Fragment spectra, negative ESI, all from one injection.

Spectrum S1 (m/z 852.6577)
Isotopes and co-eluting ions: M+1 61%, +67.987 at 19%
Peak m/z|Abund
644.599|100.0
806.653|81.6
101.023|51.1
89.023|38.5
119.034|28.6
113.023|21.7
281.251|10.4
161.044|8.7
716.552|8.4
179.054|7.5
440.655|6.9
Composition C49H90NO10-; not identified further. Class: Sphingolipids. tR 11.1 min. Collision energy 25.
Assigned peaks: 806.653 C48H88NO8- (loss of CH2O2); 644.599 C42H78NO3-

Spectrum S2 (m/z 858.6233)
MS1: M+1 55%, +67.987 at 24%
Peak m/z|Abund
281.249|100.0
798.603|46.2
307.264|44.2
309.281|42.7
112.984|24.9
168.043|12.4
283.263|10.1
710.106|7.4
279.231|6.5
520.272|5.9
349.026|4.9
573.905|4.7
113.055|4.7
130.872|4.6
PC 18:1_20:1, C46H88NO8P, [M+HCOO]-; phosphatidylcholine by its class-specific fragments. tR 11.1 min. Collision energy 25.
Assigned peaks: 798.603 C45H85NO8P- (loss of C2H4O2); 309.281 C20H37O2-; 307.264 C20H35O2-; 283.263 C18H35O2-; 281.249 C18H33O2-; 168.043 C4H11NO4P-

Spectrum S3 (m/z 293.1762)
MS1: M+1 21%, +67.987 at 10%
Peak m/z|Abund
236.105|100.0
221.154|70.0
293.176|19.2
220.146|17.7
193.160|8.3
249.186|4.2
Composition C17H25O4-; not identified further. tR 11.2 min. Collision energy 25.
Assigned peaks: 293.176 C17H25O4- precursor; 249.186 C16H25O2- (loss of CO2); 236.105 C13H16O4-•; 221.154 C14H21O2- (loss of C3H4O2); 220.146 C14H20O2-•; 193.160 C13H21O-

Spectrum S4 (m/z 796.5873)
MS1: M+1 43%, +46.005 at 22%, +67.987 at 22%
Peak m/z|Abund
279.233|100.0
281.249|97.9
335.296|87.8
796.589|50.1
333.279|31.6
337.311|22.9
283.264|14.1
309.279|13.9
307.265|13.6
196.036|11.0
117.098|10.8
C45H83NO8P-; most likely C45H84NO8P as [M-H]-. No structure assigned. Class: Glycerophospholipids. tR 11.2 min. Collision energy 25.
Assigned peaks: 796.589 C45H83NO8P- precursor; 337.311 C22H41O2-; 335.296 C22H39O2-; 333.279 C22H37O2-; 309.279 C20H37O2-; 307.265 C20H35O2-; 283.264 C18H35O2-; 281.249 C18H33O2-; 279.233 C18H31O2-

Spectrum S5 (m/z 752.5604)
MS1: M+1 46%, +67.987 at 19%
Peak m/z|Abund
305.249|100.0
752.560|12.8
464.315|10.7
C43H79NO7P-; most likely C43H80NO7P as [M-H]-. No structure assigned. Class: Glycerophospholipids. tR 11.2 min. Collision energy 25.
Assigned peaks: 752.560 C43H79NO7P- precursor; 464.315 C23H47NO6P-; 305.249 C20H33O2-

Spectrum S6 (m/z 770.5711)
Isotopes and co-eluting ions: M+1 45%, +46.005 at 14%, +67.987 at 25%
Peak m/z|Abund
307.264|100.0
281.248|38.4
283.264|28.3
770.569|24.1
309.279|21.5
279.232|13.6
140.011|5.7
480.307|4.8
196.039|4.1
[M-H]- of PE 38:2, C43H82NO8P (rule-based lipid annotation). tR 11.2 min. Collision energy 25.
Assigned peaks: 770.569 C43H81NO8P- precursor; 309.279 C20H37O2-; 307.264 C20H35O2-; 283.264 C18H35O2-; 281.248 C18H33O2-; 279.232 C18H31O2-; 196.039 C5H11NO5P-; 140.011 C2H7NO4P-

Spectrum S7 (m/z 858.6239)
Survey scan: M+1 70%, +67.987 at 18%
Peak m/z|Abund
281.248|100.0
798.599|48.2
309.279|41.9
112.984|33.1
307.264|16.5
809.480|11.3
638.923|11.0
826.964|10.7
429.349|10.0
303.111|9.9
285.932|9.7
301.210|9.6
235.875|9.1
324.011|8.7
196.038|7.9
phosphatidylcholine; PC 18:1_20:1; C46H88NO8P; [M+HCOO]-. tR 11.3 min. Collision energy 25.
Assigned peaks: 798.599 C45H85NO8P- (loss of C2H4O2); 309.279 C20H37O2-; 307.264 C20H35O2-; 281.248 C18H33O2-; 196.038 C5H11NO5P-

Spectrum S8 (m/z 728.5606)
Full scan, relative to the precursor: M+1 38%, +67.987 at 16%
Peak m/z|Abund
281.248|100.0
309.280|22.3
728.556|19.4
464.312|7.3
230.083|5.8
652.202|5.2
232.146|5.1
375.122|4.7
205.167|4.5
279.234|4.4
C41H79NO7P-; most likely C41H80NO7P as [M-H]-. No structure assigned. Class: Glycerophospholipids. tR 11.3 min. Collision energy 25.
Assigned peaks: 728.556 C41H79NO7P- precursor; 309.280 C20H37O2-; 281.248 C18H33O2-; 230.083 C13H12NO3-

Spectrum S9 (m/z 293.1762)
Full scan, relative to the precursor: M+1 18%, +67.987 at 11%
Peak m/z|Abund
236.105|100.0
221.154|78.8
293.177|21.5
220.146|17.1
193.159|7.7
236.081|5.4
Composition C17H25O4-; not identified further. tR 11.3 min. Collision energy 25.
Assigned peaks: 293.177 C17H25O4- precursor; 236.105 C13H16O4-•; 221.154 C14H21O2- (loss of C3H4O2); 220.146 C14H20O2-•; 193.159 C13H21O-

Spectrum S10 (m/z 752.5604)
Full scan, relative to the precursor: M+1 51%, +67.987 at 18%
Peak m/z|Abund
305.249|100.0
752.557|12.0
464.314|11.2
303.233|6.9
C43H79NO7P-; most likely C43H80NO7P as [M-H]-. No structure assigned. Class: Glycerophospholipids. tR 11.3 min. Collision energy 25.
Assigned peaks: 752.557 C43H79NO7P- precursor; 464.314 C23H47NO6P-; 305.249 C20H33O2-; 303.233 C20H31O2-

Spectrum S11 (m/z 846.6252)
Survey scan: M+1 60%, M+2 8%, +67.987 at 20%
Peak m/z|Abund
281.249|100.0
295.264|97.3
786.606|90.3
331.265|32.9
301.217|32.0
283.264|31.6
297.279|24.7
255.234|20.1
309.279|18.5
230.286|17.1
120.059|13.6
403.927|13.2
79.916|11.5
Fragments are those of a phosphatidylcholine. Mass fits PC 37:1, C45H88NO8P, as [M+HCOO]-. tR 11.4 min. Collision energy 25.
Assigned peaks: 331.265 C22H35O2-; 309.279 C20H37O2-; 301.217 C20H29O2-; 297.279 C19H37O2-; 295.264 C19H35O2-; 283.264 C18H35O2-; 281.249 C18H33O2-; 255.234 C16H31O2-

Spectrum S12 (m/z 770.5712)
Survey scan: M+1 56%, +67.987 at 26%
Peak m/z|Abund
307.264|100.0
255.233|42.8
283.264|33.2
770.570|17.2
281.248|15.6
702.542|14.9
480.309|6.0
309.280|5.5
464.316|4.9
[M-H]- of PE 18:0_20:2, C43H82NO8P (rule-based lipid annotation). tR 11.4 min. Collision energy 25.
Assigned peaks: 770.570 C43H81NO8P- precursor; 702.542 C39H77NO7P- (loss of C4H4O); 480.309 C23H47NO7P-; 309.280 C20H37O2-; 307.264 C20H35O2-; 283.264 C18H35O2-; 281.248 C18H33O2-; 255.233 C16H31O2-

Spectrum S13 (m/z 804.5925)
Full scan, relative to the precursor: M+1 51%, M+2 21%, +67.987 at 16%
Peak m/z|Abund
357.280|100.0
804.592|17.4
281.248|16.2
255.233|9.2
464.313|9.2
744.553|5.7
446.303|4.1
Composition C47H83NO7P-; not identified further. Class: Glycerophospholipids. tR 11.4 min. Collision energy 25.
Assigned peaks: 804.592 C47H83NO7P- precursor; 446.303 C23H45NO5P-; 357.280 C24H37O2-; 281.248 C18H33O2-; 255.233 C16H31O2-

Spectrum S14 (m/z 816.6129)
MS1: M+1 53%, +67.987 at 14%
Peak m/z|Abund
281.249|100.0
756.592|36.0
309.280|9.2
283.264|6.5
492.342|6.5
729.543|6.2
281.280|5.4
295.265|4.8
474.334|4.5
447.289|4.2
C45H87NO9P-; most likely C44H86NO7P as [M+HCOO]-. No structure assigned. Class: Glycerophospholipids. tR 11.4 min. Collision energy 25.
Assigned peaks: 756.592 C43H83NO7P- (loss of C2H4O2); 729.543 C41H78O8P- (loss of C4H9NO); 474.334 C25H49NO5P-; 447.289 C23H44O6P-; 309.280 C20H37O2-; 295.265 C19H35O2-; 283.264 C18H35O2-; 281.249 C18H33O2-

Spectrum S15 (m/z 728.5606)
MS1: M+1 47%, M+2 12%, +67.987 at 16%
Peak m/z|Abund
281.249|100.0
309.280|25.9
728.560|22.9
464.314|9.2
Composition C41H79NO7P-; not identified further. Class: Glycerophospholipids. tR 11.5 min. Collision energy 25.
Assigned peaks: 728.560 C41H79NO7P- precursor; 464.314 C23H47NO6P-; 309.280 C20H37O2-; 281.249 C18H33O2-

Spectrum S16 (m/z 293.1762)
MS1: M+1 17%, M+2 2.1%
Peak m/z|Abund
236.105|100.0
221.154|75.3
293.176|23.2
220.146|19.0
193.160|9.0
Composition C17H25O4-; not identified further. tR 11.5 min. Collision energy 25.
Assigned peaks: 293.176 C17H25O4- precursor; 236.105 C13H16O4-•; 221.154 C14H21O2- (loss of C3H4O2); 220.146 C14H20O2-•; 193.160 C13H21O-

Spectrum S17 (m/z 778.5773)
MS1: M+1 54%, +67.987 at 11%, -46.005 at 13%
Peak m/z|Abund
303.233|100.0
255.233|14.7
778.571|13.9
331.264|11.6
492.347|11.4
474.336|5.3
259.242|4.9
Composition C45H81NO7P-; not identified further. Class: Glycerophospholipids. tR 11.5 min. Collision energy 25.
Assigned peaks: 778.571 C45H81NO7P- precursor; 492.347 C25H51NO6P-; 474.336 C25H49NO5P-; 331.264 C22H35O2-; 303.233 C20H31O2-; 259.242 C19H31-; 255.233 C16H31O2-

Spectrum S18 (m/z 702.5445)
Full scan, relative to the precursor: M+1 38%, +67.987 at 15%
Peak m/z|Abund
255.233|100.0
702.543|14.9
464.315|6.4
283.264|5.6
Composition C39H77NO7P-; not identified further. Class: Glycerophospholipids. tR 11.5 min. Collision energy 25.
Assigned peaks: 702.543 C39H77NO7P- precursor; 464.315 C23H47NO6P-; 283.264 C18H35O2-; 255.233 C16H31O2-

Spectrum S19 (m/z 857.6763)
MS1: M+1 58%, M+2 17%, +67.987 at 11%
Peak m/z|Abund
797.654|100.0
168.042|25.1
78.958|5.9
[M+HCOO]- of SM 42:2;O2, C47H93N2O6P (rule-based lipid annotation). tR 11.5 min. Collision energy 25.
Assigned peaks: 797.654 C46H90N2O6P- (loss of C2H4O2); 168.042 C4H11NO4P-

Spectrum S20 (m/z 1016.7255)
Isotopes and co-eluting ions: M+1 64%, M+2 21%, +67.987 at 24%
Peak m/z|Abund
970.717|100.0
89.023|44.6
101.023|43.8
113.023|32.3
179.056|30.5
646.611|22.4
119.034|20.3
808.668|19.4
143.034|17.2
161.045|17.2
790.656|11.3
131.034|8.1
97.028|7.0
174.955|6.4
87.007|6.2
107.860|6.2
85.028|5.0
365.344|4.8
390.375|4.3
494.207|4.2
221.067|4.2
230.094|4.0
Composition C55H102NO15-; not identified further. Class: Sphingolipids. tR 11.6 min. Collision energy 25.
Assigned peaks: 970.717 C54H100NO13- (loss of CH2O2); 808.668 C48H90NO8-; 790.656 C48H88NO7-; 221.067 C8H13O7-; 179.056 C6H11O6-; 161.045 C6H9O5-; 143.034 C6H7O4-

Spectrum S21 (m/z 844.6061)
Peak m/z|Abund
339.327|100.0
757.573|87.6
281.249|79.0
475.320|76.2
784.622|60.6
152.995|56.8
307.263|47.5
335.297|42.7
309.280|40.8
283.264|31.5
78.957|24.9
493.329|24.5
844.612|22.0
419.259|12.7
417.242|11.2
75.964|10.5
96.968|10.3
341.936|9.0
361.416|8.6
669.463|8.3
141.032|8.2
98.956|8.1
Composition C46H87NO10P-; not identified further. Class: Glycerophospholipids. tR 11.6 min. Collision energy 25.
Assigned peaks: 844.612 C46H87NO10P- precursor; 757.573 C43H82O8P- (loss of C3H5NO2); 493.329 C25H50O7P-; 475.320 C25H48O6P-; 419.259 C28H35O3-; 417.242 C28H33O3-; 339.327 C22H43O2-; 309.280 C20H37O2-; 283.264 C18H35O2-; 281.249 C18H33O2-; 152.995 C3H6O5P-; 141.032 C3H10O4P-

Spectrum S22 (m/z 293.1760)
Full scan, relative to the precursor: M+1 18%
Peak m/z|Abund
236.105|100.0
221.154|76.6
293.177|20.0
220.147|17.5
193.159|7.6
Composition C17H25O4-; not identified further. tR 11.6 min. Collision energy 25.
Assigned peaks: 293.177 C17H25O4- precursor; 236.105 C13H16O4-•; 221.154 C14H21O2- (loss of C3H4O2); 220.147 C14H20O2-•

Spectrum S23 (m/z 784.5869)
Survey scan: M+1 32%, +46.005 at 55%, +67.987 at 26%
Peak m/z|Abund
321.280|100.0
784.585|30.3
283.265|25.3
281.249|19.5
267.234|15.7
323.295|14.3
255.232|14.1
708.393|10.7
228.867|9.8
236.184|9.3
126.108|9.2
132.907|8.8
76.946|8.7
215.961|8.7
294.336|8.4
Best ion formula, uncertain: C44H83NO8P-. tR 11.6 min. Collision energy 25.
Assigned peaks: 784.585 C44H83NO8P- precursor; 323.295 C21H39O2-; 321.280 C21H37O2-; 283.265 C18H35O2-; 281.249 C18H33O2-; 267.234 C17H31O2-; 255.232 C16H31O2-

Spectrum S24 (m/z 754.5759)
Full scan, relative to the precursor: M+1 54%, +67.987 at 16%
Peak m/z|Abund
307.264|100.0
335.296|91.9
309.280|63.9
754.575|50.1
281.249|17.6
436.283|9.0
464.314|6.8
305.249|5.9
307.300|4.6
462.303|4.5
C43H81NO7P-; most likely C43H82NO7P as [M-H]-. No structure assigned. Class: Glycerophospholipids. tR 11.6 min. Collision energy 25.
Assigned peaks: 754.575 C43H81NO7P- precursor; 464.314 C23H47NO6P-; 436.283 C21H43NO6P-; 335.296 C22H39O2-; 309.280 C20H37O2-; 307.300 C21H39O-; 307.264 C20H35O2-; 305.249 C20H33O2-; 281.249 C18H33O2-

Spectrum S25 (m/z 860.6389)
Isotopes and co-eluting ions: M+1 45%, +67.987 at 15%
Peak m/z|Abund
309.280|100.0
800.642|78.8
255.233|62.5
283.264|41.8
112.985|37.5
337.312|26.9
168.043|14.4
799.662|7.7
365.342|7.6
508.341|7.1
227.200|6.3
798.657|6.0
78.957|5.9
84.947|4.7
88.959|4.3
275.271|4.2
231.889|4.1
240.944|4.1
C47H91NO10P-; most likely C46H90NO8P as [M+HCOO]-. No structure assigned. Class: Glycerophospholipids. tR 11.6 min. Collision energy 25.
Assigned peaks: 508.341 C25H51NO7P-; 365.342 C24H45O2-; 337.312 C22H41O2-; 309.280 C20H37O2-; 283.264 C18H35O2-; 255.233 C16H31O2-; 168.043 C4H11NO4P-

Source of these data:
Source: Homo sapiens
Acquired on: Thermo Q Exactive Orbitrap
Run details: method: negative ion mode; extract: methanol-chloroform lipid extraction; material: renal cancer cells; medium: DMEM with 10% fetal bovine serum; genotype: STBD1 knockdown (shSTBD1); strain: RCC4
Dataset: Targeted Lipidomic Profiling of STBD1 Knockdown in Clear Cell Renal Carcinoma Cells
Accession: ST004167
